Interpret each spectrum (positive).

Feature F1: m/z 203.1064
x=105.0702 y=459 <C8H9+ (C5H6O2 lost)>
x=133.1012 y=536 <C10H13+ (C3H2O2 lost)>
x=157.1012 y=520 <C12H13+ (CH2O2 lost)>
x=161.0960 y=10000 <C11H13O+ (C2H2O lost)>
x=170.1089 y=828
x=175.1117 y=1852 <C12H15O+ (CO lost)>
x=185.1324 y=1906
x=203.1067 y=4592 <C13H15O2+ (precursor)>
Assignment: Ion formula C13H15O2+; adduct and structure open. Elutes at 621 s.

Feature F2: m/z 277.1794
x=137.0597 y=456 <C8H9O2+>
x=161.0960 y=10000 <C11H13O+>
x=163.0752 y=826 <C10H11O2+>
x=165.0545 y=3079 <C9H9O3+>
x=175.1117 y=2517 <C12H15O+>
x=179.1065 y=2002 <C11H15O2+ (C6H10O lost)>
x=203.1066 y=6758 <C13H15O2+ (C4H10O lost)>
x=219.1378 y=975 <C14H19O2+ (C3H6O lost)>
x=221.1171 y=6694 <C13H17O3+ (C4H8 lost)>
Assignment: Ion formula C17H25O3+; adduct and structure open. Elutes at 621 s.
Possible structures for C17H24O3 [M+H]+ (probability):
  CC(C)(C)C1=CC(=CC(=O)CO)C=C(C(C)(C)C)C1=O 0.10
  something else 0.90

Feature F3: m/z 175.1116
x=91.0545 y=304 <C7H7+ (C5H8O lost)>
x=105.0703 y=1092 <C8H9+ (C4H6O lost)>
x=115.0543 y=121 <C9H7+ (C3H8O lost)>
x=117.0705 y=121 <C9H9+ (C3H6O lost)>
x=119.0857 y=1245 <C9H11+ (C3H4O lost)>
x=121.0651 y=674 <C8H9O+ (C4H6 lost)>
x=129.0696 y=195 <C10H9+ (C2H6O lost)>
x=131.0858 y=127 <C10H11+ (C2H4O lost)>
x=133.0649 y=707 <C9H9O+ (C3H6 lost)>
x=133.1012 y=726 <C10H13+ (C2H2O lost)>
x=135.0806 y=217 <C9H11O+ (C3H4 lost)>
x=141.0699 y=186 <C11H9+ (CH6O lost)>
x=142.0776 y=656 <C11H10+•>
x=145.0644 y=250 <C10H9O+ (C2H6 lost)>
x=145.1013 y=130 <C11H13+ (CH2O lost)>
x=146.0725 y=447 <C10H10O+•>
x=147.0805 y=1392 <C10H11O+ (C2H4 lost)>
x=147.1168 y=826 <C11H15+ (CO lost)>
x=157.1014 y=620 <C12H13+ (H2O lost)>
x=160.0882 y=1582 <C11H12O+•>
x=173.0962 y=135
x=175.1117 y=10000 <C12H15O+ (precursor)>
Assignment: Ion formula C12H15O+; adduct and structure open. Elutes at 621 s.

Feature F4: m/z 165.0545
x=81.0705 y=1011 <C6H9+ (C3O3 lost)>
x=91.0547 y=624 <C7H7+ (C2H2O3 lost)>
x=93.0704 y=380 <C7H9+ (C2O3 lost)>
x=95.0496 y=2493 <C6H7O+ (C3H2O2 lost)>
x=95.0861 y=1324
x=105.0704 y=696
x=107.0607 y=627
x=107.0858 y=783
x=109.0651 y=970 <C7H9O+ (C2O2 lost)>
x=109.1016 y=1847
x=119.0493 y=402 <C8H7O+ (CH2O2 lost)>
x=119.0859 y=613
x=121.1012 y=512
x=123.0442 y=2450 <C7H7O2+ (C2H2O lost)>
x=123.0809 y=585
x=123.1174 y=537
x=137.0598 y=1445 <C8H9O2+ (CO lost)>
x=137.0958 y=640
x=147.0805 y=404
x=147.1166 y=697
x=148.0872 y=695
x=165.0547 y=10000 <C9H9O3+ (precursor)>
Assignment: Ion formula C9H9O3+; adduct and structure open. Elutes at 621 s.

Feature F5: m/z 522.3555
x=86.0970 y=1954 <C5H12N+>
x=93.0705 y=410 <C7H9+>
x=95.0859 y=447 <C7H11+>
x=104.1074 y=8008 <C5H14NO+>
x=107.0860 y=514 <C8H11+>
x=121.1015 y=503 <C9H13+>
x=125.0001 y=772 <C2H6O4P+>
x=184.0734 y=10000 <C5H15NO4P+>
x=504.3458 y=731 <C26H51NO6P+ (H2O lost)>
x=522.3574 y=1558 <C26H53NO7P+ (precursor)>
Assignment: Lipid: LPC 18:1 (C26H52NO7P, [M+H]+). Double-bond position and branching are not determined. Elutes at 622 s.

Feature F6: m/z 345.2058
x=81.0704 y=4065 <C6H9+>
x=93.0705 y=2805 <C7H9+>
x=95.0860 y=4062 <C7H11+>
x=105.0702 y=3059 <C8H9+>
x=107.0858 y=3083 <C8H11+>
x=109.1015 y=4885 <C8H13+>
x=119.0858 y=3242 <C9H11+>
x=121.1012 y=4126 <C9H13+>
x=133.1011 y=4209 <C10H13+>
x=145.1013 y=3269 <C11H13+>
x=147.1167 y=2893 <C11H15+>
x=149.0963 y=4507 <C10H13O+>
x=171.1166 y=2673 <C13H15+>
x=225.1275 y=2783 <C16H17O+>
x=263.2003 y=2773
x=267.1742 y=3037 <C19H23O+ (C2H6O3 lost)>
x=271.1688 y=2939
x=285.1488 y=2883 <C18H21O3+ (C3H8O lost)>
x=285.1849 y=5454 <C19H25O2+ (C2H4O2 lost)>
x=313.1798 y=7158 <C20H25O3+ (CH4O lost)>
x=327.1954 y=2737 <C21H27O3+ (H2O lost)>
x=345.2052 y=10000 <C21H29O4+ (precursor)>
Assignment: Ion formula C21H29O4+; adduct and structure open. Elutes at 623 s.

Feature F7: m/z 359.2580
x=79.0549 y=1169 <C6H7+>
x=81.0705 y=1310 <C6H9+>
x=91.0547 y=1223 <C7H7+>
x=93.0704 y=4268 <C7H9+>
x=95.0860 y=1868 <C7H11+>
x=105.0703 y=1788 <C8H9+>
x=107.0859 y=10000 <C8H11+>
x=111.0808 y=1271 <C7H11O+>
x=119.0857 y=1327 <C9H11+>
x=121.1014 y=1521 <C9H13+>
x=131.0856 y=1262 <C10H11+>
x=133.1013 y=2478 <C10H13+>
x=143.0856 y=1340 <C11H11+>
x=145.1012 y=2278 <C11H13+>
x=147.1169 y=1361 <C11H15+>
x=149.0962 y=1307 <C10H13O+>
x=159.1169 y=4304 <C12H15+>
x=161.1325 y=2151 <C12H17+>
x=185.1324 y=1281 <C14H17+>
x=187.1481 y=1251 <C14H19+>
x=197.1326 y=905 <C15H17+>
x=201.1636 y=872 <C15H21+>
Assignment: C23H35O3+; most likely C23H34O3 as [M+H]+. No structure assigned. Elutes at 623 s.

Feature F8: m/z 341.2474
x=81.0705 y=7802 <C6H9+>
x=91.0547 y=5345 <C7H7+>
x=93.0703 y=9400 <C7H9+>
x=95.0860 y=10000 <C7H11+>
x=105.0703 y=5032 <C8H9+>
x=107.0858 y=7960 <C8H11+>
x=109.0649 y=4886 <C7H9O+>
x=109.1016 y=6326 <C8H13+>
x=119.0857 y=7097 <C9H11+>
x=121.1013 y=5929 <C9H13+>
x=123.0808 y=5069 <C8H11O+>
x=131.0853 y=4724 <C10H11+>
x=133.1012 y=9213 <C10H13+>
x=143.0854 y=4416 <C11H11+>
x=145.1011 y=6464 <C11H13+>
x=157.1012 y=4907 <C12H13+>
x=159.1170 y=5953 <C12H15+>
x=161.0961 y=4822 <C11H13O+>
x=171.1168 y=4623 <C13H15+>
x=267.1379 y=5162
x=281.1536 y=8212
x=309.1490 y=6569
Assignment: Ion formula C23H33O2+; adduct and structure open. Elutes at 624 s.

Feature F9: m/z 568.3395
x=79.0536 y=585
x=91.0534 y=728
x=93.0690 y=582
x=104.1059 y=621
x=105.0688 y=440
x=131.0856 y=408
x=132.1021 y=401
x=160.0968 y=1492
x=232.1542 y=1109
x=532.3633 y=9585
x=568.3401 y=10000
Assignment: Unknown. Elutes at 625 s.

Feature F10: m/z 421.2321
x=81.0705 y=206 <C6H9+>
x=93.0705 y=156 <C7H9+>
x=95.0859 y=299 <C7H11+>
x=105.0703 y=148 <C8H9+>
x=107.0859 y=232 <C8H11+>
x=109.0652 y=141 <C7H9O+>
x=109.1015 y=215 <C8H13+>
x=119.0857 y=185 <C9H11+>
x=121.1015 y=191 <C9H13+>
x=123.0802 y=143 <C8H11O+>
x=141.0887 y=211 <C6H14NaO2+>
x=146.9818 y=3188 <C2H5NaO4P+>
x=159.1174 y=138 <C12H15+>
x=171.1171 y=165 <C13H15+>
x=203.0443 y=590 <C6H13NaO4P+>
x=221.0549 y=1038 <C6H15NaO5P+>
x=321.1436 y=3127
x=421.2324 y=10000 <C18H39NaO7P+ (precursor)>
Assignment: C18H39NaO7P+; most likely C18H39O7P as [M+Na]+. No structure assigned. Likely class: Organic phosphoric acids and derivatives. Elutes at 625 s.
Possible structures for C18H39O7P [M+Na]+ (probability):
  Tri(butoxyethyl)phosphate, CCCCOCCOP(=O)(OCCOCCCC)OCCOCCCC 0.16
  something else 0.84

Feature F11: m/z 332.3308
x=91.0547 y=4604 <C7H7+>
x=127.1119 y=199
x=240.2685 y=2676 <C16H34N+ (C7H8 lost)>
x=279.2316 y=215
x=332.3311 y=10000 <C23H42N+ (precursor)>
Assignment: [M]+ of C23H42N: Benzyl-dimethyl-tetradecylammonium, CCCCCCCCCCCCCC[N+](C)(C)Cc1ccccc1, or an isomer much like it. Likely class: Benzene and substituted derivatives. Elutes at 625 s.
Possible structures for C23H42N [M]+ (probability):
  Benzyl-dimethyl-tetradecylammonium, CCCCCCCCCCCCCC[N+](C)(C)Cc1ccccc1 0.97
  something else 0.03

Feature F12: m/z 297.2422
x=81.0705 y=1335 <C6H9+>
x=85.0654 y=715 <C5H9O+>
x=93.0703 y=1053 <C7H9+>
x=95.0860 y=2015 <C7H11+>
x=97.0653 y=675 <C6H9O+>
x=105.0703 y=671 <C8H9+>
x=107.0859 y=1312 <C8H11+>
x=109.1015 y=1792 <C8H13+>
x=119.0858 y=967 <C9H11+>
x=121.1013 y=1243 <C9H13+>
x=123.0807 y=745 <C8H11O+>
x=123.1171 y=778 <C9H15+>
x=133.1012 y=901 <C10H13+>
x=135.1169 y=952 <C10H15+>
x=149.1325 y=869 <C11H17+>
x=161.1325 y=1164 <C12H17+>
x=209.1166 y=2283
x=233.2264 y=1094 <C17H29+ (CH2O2 + H2O lost)>
x=243.2105 y=900 <C18H27+ (3 H2O lost)>
x=261.2213 y=708 <C18H29O+ (2 H2O lost)>
x=265.1801 y=2070
x=279.2318 y=10000 <C18H31O2+ (H2O lost)>
Assignment: Ion formula C18H33O3+; adduct and structure open. Elutes at 626 s.

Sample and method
Source given for the study: environmental samples
Acquired on: Q Exactive
Setting: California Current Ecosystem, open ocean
Material: seawater dissolved organic matter
Extract: solid-phase extraction, PPL cartridge
Project: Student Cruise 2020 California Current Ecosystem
Keywords: DOM, Ocean, CCE
